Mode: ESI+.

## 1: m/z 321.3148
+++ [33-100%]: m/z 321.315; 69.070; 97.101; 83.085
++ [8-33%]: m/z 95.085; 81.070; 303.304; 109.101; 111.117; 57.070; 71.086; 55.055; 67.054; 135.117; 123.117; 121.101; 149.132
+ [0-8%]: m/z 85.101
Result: The ion is C22H41O+. (p = 1.00). Observed at 9.6 min.
Peak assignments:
m/z 321.315 precursor
m/z 303.304 C22H39+ (H2O lost)
m/z 149.132 C11H17+
m/z 135.117 C10H15+
m/z 123.117 C9H15+
m/z 121.101 C9H13+
m/z 111.117 C8H15+
m/z 109.101 C8H13+
m/z 97.101 C7H13+
m/z 95.085 C7H11+
m/z 85.101 C6H13+
m/z 83.085 C6H11+
m/z 81.070 C6H9+
m/z 71.086 C5H11+
m/z 69.070 C5H9+
m/z 67.054 C5H7+
m/z 57.070 C4H9+
m/z 55.055 C4H7+

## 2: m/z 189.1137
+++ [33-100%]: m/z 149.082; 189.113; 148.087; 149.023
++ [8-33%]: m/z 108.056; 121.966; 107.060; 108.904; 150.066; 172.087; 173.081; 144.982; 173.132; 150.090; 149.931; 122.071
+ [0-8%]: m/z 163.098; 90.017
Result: The ion is C10H13N4+. (p = 0.94). Observed at 9.6 min.
Peak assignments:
m/z 189.113 precursor
m/z 173.081 C9H9N4+ (CH4 lost)
m/z 172.087 C10H10N3+ (NH3 lost)
m/z 163.098 C8H11N4+ (C2H2 lost)
m/z 149.082 C7H9N4+ (C3H4 lost)
m/z 148.087 C8H10N3+ (C2H3N lost)
m/z 122.071 C6H8N3+ (C4H5N lost)
m/z 108.056 C5H6N3+ (C5H7N lost)
m/z 107.060 C6H7N2+ (C4H6N2 lost)

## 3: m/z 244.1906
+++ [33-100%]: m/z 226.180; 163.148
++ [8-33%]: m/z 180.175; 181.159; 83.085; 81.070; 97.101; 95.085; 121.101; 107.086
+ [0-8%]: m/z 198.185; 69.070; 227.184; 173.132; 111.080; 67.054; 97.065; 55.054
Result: C13H26NO3+; most likely C13H25NO3 as [M+H]+. No structure assigned. (p = 0.97). Observed at 9.6 min.
Peak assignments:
m/z 226.180 C13H24NO2+ (H2O lost)
m/z 198.185 C12H24NO+ (CH2O2 lost)
m/z 181.159 C12H21O+ (CH5NO2 lost)
m/z 180.175 C12H22N+ (CH2O2 + H2O lost)
m/z 173.132 C13H17+ (H9NO3 lost)
m/z 163.148 C12H19+ (CH7NO3 lost)
m/z 121.101 C9H13+
m/z 111.080 C7H11O+
m/z 107.086 C8H11+
m/z 97.101 C7H13+
m/z 97.065 C6H9O+
m/z 95.085 C7H11+
m/z 83.085 C6H11+
m/z 81.070 C6H9+
m/z 69.070 C5H9+
m/z 67.054 C5H7+
m/z 55.054 C4H7+
Possible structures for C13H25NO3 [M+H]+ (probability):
13-amino-13-oxotridecanoic acid, NC(=O)CCCCCCCCCCCC(=O)O (in silico) 0.21
something else 0.79

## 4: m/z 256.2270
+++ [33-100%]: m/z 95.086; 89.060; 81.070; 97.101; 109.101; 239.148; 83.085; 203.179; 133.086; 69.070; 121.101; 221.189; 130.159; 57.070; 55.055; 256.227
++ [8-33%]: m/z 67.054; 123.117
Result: Ion formula probably C15H30NO2+. (p = 0.77). Observed at 9.6 min.
Peak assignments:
m/z 256.227 precursor
m/z 221.189 C15H25O+ (H2O + NH3 lost)
m/z 203.179 C15H23+ (2 H2O + NH3 lost)
m/z 123.117 C9H15+
m/z 121.101 C9H13+
m/z 109.101 C8H13+
m/z 97.101 C7H13+
m/z 95.086 C7H11+
m/z 83.085 C6H11+
m/z 81.070 C6H9+
m/z 69.070 C5H9+
m/z 67.054 C5H7+
m/z 57.070 C4H9+
m/z 55.055 C4H7+

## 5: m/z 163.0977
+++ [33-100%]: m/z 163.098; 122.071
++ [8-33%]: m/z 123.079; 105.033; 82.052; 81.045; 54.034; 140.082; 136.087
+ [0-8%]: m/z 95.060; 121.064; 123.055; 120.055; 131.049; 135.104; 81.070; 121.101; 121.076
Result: The ion is C8H11N4+. (p = 1.00). Observed at 9.6 min.
Peak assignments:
m/z 163.098 precursor
m/z 136.087 C7H10N3+ (HCN lost)
m/z 123.079 C6H9N3+•
m/z 122.071 C6H8N3+ (C2H3N lost)
m/z 120.055 C6H6N3+ (C2H5N lost)
m/z 95.060 C5H7N2+ (C3H4N2 lost)
m/z 81.045 C4H5N2+ (C4H6N2 lost)
m/z 54.034 C3H4N+

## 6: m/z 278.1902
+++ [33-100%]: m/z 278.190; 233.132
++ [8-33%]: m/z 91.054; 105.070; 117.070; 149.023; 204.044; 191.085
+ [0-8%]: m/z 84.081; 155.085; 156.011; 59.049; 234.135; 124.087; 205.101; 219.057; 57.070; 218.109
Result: The ion is C20H24N+. (p = 1.00). Observed at 9.7 min.
Peak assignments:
m/z 278.190 precursor
m/z 233.132 C18H17+ (C2H7N lost)
m/z 205.101 C16H13+ (C4H11N lost)
m/z 191.085 C15H11+ (C5H13N lost)
m/z 155.085 C12H11+
m/z 117.070 C9H9+
m/z 105.070 C8H9+
m/z 91.054 C7H7+
m/z 84.081 C5H10N+
m/z 57.070 C4H9+

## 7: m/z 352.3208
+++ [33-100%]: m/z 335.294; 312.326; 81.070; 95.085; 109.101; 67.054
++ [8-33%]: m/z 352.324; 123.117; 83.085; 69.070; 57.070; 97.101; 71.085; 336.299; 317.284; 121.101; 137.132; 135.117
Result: The ion is C22H42NO2+. (p = 0.98). Observed at 9.7 min.
Peak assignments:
m/z 352.324 precursor
m/z 335.294 C22H39O2+ (NH3 lost)
m/z 317.284 C22H37O+ (H2O + NH3 lost)
m/z 137.132 C10H17+
m/z 135.117 C10H15+
m/z 123.117 C9H15+
m/z 121.101 C9H13+
m/z 109.101 C8H13+
m/z 97.101 C7H13+
m/z 95.085 C7H11+
m/z 83.085 C6H11+
m/z 81.070 C6H9+
m/z 71.085 C5H11+
m/z 69.070 C5H9+
m/z 67.054 C5H7+
m/z 57.070 C4H9+

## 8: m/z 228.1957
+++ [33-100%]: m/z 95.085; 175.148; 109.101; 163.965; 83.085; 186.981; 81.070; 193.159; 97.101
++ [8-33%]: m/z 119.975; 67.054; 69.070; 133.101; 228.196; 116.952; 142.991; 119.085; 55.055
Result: The ion is C13H26NO2+. (p = 0.99). Observed at 9.7 min.
Peak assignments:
m/z 228.196 precursor
m/z 193.159 C13H21O+ (H2O + NH3 lost)
m/z 175.148 C13H19+ (2 H2O + NH3 lost)
m/z 133.101 C10H13+ (C3H13NO2 lost)
m/z 119.085 C9H11+
m/z 109.101 C8H13+
m/z 97.101 C7H13+
m/z 95.085 C7H11+
m/z 83.085 C6H11+
m/z 81.070 C6H9+
m/z 69.070 C5H9+
m/z 67.054 C5H7+
m/z 55.055 C4H7+

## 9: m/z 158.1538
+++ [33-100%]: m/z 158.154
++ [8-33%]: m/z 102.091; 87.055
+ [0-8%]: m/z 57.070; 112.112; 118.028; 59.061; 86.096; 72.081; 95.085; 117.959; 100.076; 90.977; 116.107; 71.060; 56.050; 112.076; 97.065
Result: C9H20NO+; most likely C9H19NO as [M+H]+. No structure assigned. (p = 0.95). Observed at 9.7 min.
Peak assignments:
m/z 158.154 precursor
m/z 116.107 C6H14NO+ (C3H6 lost)
m/z 112.112 C7H14N+ (C2H6O lost)
m/z 102.091 C5H12NO+ (C4H8 lost)
m/z 100.076 C5H10NO+ (C4H10 lost)
m/z 95.085 C7H11+ (C2H9NO lost)
m/z 86.096 C5H12N+ (C4H8O lost)
m/z 72.081 C4H10N+ (C5H10O lost)
m/z 57.070 C4H9+
m/z 56.050 C3H6N+

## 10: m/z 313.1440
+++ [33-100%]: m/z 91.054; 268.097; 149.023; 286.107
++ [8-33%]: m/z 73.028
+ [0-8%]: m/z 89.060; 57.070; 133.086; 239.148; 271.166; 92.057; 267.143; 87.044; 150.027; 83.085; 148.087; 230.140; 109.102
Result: [M+H]+ of C19H20O4: Benzyl butyl phthalate, CCCCOC(=O)c1ccccc1C(=O)OCc1ccccc1, or an isomer much like it. Likely class: Benzene and substituted derivatives. (p = 0.96). Observed at 9.7 min.
Peak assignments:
m/z 149.023 C8H5O3+
m/z 91.054 C7H7+
m/z 73.028 C3H5O2+
m/z 57.070 C4H9+
Possible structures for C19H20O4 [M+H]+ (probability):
Benzyl butyl phthalate, CCCCOC(=O)c1ccccc1C(=O)OCc1ccccc1 0.35
something else 0.65

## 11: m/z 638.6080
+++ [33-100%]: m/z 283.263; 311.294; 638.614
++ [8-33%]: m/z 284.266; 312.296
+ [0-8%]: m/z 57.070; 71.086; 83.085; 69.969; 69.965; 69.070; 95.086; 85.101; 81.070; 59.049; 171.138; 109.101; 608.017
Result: The ion is C40H80NO4+. (p = 0.95). Observed at 9.7 min.
Peak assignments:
m/z 638.614 precursor
m/z 311.294 C20H39O2+
m/z 283.263 C18H35O2+
m/z 83.085 C6H11+
m/z 71.086 C5H11+
m/z 57.070 C4H9+

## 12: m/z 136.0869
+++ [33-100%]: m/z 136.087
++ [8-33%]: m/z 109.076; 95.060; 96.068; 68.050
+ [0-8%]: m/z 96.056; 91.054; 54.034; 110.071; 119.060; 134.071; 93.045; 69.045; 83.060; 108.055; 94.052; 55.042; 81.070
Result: The ion is C7H10N3+. (p = 1.00). Observed at 9.7 min.
Peak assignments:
m/z 136.087 precursor
m/z 119.060 C7H7N2+ (NH3 lost)
m/z 110.071 C5H8N3+ (C2H2 lost)
m/z 109.076 C6H9N2+ (HCN lost)
m/z 108.055 C5H6N3+ (C2H4 lost)
m/z 96.056 C4H6N3+ (C3H4 lost)
m/z 95.060 C5H7N2+ (C2H3N lost)
m/z 93.045 C5H5N2+ (C2H5N lost)
m/z 83.060 C4H7N2+ (C3H3N lost)
m/z 81.070 C6H9+ (CHN3 lost)
m/z 69.045 C3H5N2+ (C4H5N lost)
m/z 68.050 C4H6N+ (C3H4N2 lost)
m/z 54.034 C3H4N+ (C4H6N2 lost)

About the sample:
Mass spectrometer: Q Exactive
Run type: standard
Method: C18 positive ESI Q Exactive Plus
Dataset: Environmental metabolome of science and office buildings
Tags: built environment
